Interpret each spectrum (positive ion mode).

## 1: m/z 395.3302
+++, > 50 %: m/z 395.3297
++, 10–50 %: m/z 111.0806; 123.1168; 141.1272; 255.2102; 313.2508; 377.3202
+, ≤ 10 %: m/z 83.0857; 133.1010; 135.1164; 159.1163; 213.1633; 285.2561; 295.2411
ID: Ion formula probably C28H43O+. Class: Steroids and steroid derivatives. Confidence 0.86. RT = 16.1 min.
Assigned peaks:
83.0857: C6H11+
111.0806: C7H11O+
123.1168: C9H15+
133.1010: C10H13+
135.1164: C10H15+
141.1272: C9H17O+
159.1163: C12H15+
213.1633: C16H21+
255.2102: C19H27+
295.2411: C22H31+
377.3202: C28H41+
395.3297: C28H43O+ (precursor)

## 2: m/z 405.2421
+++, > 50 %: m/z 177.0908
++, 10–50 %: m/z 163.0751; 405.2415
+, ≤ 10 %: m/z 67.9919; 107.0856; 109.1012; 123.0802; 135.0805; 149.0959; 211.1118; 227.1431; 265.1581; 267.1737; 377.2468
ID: Ion formula probably C27H33O3+. Confidence 0.87. RT = 16.2 min.
Assigned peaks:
107.0856: C8H11+
149.0959: C10H13O+
163.0751: C10H11O2+
177.0908: C11H13O2+
405.2415: C27H33O3+ (precursor)

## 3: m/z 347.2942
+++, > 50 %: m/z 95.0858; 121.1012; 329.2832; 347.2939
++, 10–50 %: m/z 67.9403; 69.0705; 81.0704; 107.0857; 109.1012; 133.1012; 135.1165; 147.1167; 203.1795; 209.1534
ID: Ion formula C23H39O2+; adduct and structure open. Confidence 0.99. RT = 16.3 min.
Assigned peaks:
69.0705: C5H9+
81.0704: C6H9+
95.0858: C7H11+
107.0857: C8H11+
109.1012: C8H13+
133.1012: C10H13+
135.1165: C10H15+
147.1167: C11H15+
203.1795: C15H23+
209.1534: C13H21O2+
329.2832: C23H37O+
347.2939: C23H39O2+ (precursor)

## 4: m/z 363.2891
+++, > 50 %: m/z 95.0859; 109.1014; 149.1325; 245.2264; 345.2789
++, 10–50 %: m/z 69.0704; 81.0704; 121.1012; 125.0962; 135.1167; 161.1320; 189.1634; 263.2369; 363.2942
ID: Ion formula C23H39O3+; adduct and structure open. Confidence 1.00. RT = 16.5 min.
Assigned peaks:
69.0704: C5H9+
81.0704: C6H9+
95.0859: C7H11+
109.1014: C8H13+
125.0962: C8H13O+
135.1167: C10H15+
149.1325: C11H17+
161.1320: C12H17+
189.1634: C14H21+
245.2264: C18H29+
263.2369: C18H31O+
345.2789: C23H37O2+

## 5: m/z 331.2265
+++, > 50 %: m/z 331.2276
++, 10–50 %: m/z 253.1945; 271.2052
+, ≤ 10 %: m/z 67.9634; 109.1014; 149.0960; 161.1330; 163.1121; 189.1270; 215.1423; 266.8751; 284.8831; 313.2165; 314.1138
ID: Level 3: related to the [M+H]+ ion of 7-oxo-13-epi-pimara-8,15-dien-18-oic acid, C=CC1(C)CCC2=C(C1)C(=O)CC1C(C)(C(=O)O)CCCC21C, with +CH2 (+14.0157 Da). 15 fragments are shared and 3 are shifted. So [M+H]+ of C21H30O3. The formula is firmer than the structure. RT = 16.5 min.
Assigned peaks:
109.1014: C8H13+
149.0960: C10H13O+
161.1330: C12H17+
163.1121: C11H15O+
189.1270: C13H17O+
215.1423: C15H19O+
253.1945: C19H25+
271.2052: C19H27O+
313.2165: C21H29O2+
331.2276: C21H31O3+ (precursor)

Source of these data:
Species: Solanum capsicoides
Acquired on: Q Exactive Plus
Preparation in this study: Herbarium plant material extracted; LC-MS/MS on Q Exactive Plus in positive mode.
Material: herbarium plant specimen
Method: positive mode, Q Exactive Plus
Data set: RFA Herbarium Solanum samples 2018
Repository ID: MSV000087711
